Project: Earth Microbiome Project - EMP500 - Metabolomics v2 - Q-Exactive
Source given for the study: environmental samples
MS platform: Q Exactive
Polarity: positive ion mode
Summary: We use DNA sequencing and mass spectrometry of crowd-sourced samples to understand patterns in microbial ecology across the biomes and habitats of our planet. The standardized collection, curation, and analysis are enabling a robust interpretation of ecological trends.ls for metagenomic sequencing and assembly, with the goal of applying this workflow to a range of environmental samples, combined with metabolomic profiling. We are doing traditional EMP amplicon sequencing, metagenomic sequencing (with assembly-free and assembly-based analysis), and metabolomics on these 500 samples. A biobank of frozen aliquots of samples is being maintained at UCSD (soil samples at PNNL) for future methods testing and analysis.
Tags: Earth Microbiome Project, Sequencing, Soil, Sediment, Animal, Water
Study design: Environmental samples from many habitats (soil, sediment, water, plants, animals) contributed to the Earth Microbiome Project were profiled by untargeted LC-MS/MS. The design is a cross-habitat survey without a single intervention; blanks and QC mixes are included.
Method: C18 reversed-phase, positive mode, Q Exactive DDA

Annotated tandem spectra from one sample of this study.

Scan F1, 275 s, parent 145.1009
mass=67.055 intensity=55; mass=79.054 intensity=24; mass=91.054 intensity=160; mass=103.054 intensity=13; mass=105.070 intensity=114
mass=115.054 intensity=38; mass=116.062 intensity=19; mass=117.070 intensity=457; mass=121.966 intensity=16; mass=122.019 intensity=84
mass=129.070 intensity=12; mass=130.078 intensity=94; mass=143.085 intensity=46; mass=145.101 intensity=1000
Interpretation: Composition C11H13+; not identified further.
Fragment ions: 145.101 precursor | 130.078 C10H10+• | 117.070 C9H9+ (loss of C2H4) | 115.054 C9H7+ (loss of C2H6) | 105.070 C8H9+ (loss of C3H4) | 91.054 C7H7+ (loss of C4H6) | 79.054 C6H7+ (loss of C5H6) | 67.055 C5H7+ (loss of C6H6)

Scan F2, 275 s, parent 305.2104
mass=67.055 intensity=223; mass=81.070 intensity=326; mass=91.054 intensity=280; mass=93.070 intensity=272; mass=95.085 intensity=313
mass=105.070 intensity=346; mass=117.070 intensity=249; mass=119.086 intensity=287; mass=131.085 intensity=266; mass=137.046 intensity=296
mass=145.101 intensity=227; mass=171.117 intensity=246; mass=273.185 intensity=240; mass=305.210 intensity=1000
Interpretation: Composition C19H29O3+; not identified further.
Fragment ions: 305.210 precursor | 273.185 C18H25O2+ (loss of CH4O) | 171.117 C13H15+ | 145.101 C11H13+ | 119.086 C9H11+ | 117.070 C9H9+ | 105.070 C8H9+ | 95.085 C7H11+ | 93.070 C7H9+ | 91.054 C7H7+ | 81.070 C6H9+ | 67.055 C5H7+

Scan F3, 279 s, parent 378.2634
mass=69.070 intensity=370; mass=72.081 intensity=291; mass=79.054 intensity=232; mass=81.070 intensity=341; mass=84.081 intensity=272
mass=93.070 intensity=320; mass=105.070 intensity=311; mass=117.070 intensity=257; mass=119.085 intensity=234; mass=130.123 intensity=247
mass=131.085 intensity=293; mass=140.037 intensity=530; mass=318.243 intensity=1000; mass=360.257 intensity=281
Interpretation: Composition C22H36NO4+; not identified further.
Fragment ions: 318.243 C20H32NO2+ (loss of C2H4O2) | 130.123 C7H16NO+ | 119.085 C9H11+ | 117.070 C9H9+ | 105.070 C8H9+ | 93.070 C7H9+ | 84.081 C5H10N+ | 81.070 C6H9+ | 79.054 C6H7+ | 72.081 C4H10N+ | 69.070 C5H9+

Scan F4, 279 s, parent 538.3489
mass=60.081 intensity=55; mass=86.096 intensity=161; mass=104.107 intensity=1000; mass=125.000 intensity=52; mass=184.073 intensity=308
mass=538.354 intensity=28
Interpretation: Lipid LPC 18:1;O (C26H52NO8P, [M+H]+); chains and positions are not fixed.
Fragment ions: 538.354 precursor | 184.073 C5H15NO4P+ | 125.000 C2H6O4P+ | 104.107 C5H14NO+ | 86.096 C5H12N+ | 60.081 C3H10N+

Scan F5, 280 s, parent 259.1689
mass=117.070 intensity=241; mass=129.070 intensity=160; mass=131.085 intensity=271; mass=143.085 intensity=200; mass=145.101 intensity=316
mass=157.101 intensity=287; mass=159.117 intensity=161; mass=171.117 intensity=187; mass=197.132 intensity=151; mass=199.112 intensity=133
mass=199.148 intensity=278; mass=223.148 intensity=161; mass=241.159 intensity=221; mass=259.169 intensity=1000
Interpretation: Composition C17H23O2+; not identified further.
Fragment ions: 259.169 precursor | 241.159 C17H21O+ (loss of H2O) | 223.148 C17H19+ (loss of 2 H2O) | 199.148 C15H19+ (loss of C2H4O2) | 199.112 C14H15O+ (loss of C3H8O) | 197.132 C15H17+ (loss of C2H6O2) | 171.117 C13H15+ (loss of C4H8O2) | 159.117 C12H15+ | 157.101 C12H13+ | 145.101 C11H13+ | 143.085 C11H11+ | 129.070 C10H9+ | 117.070 C9H9+
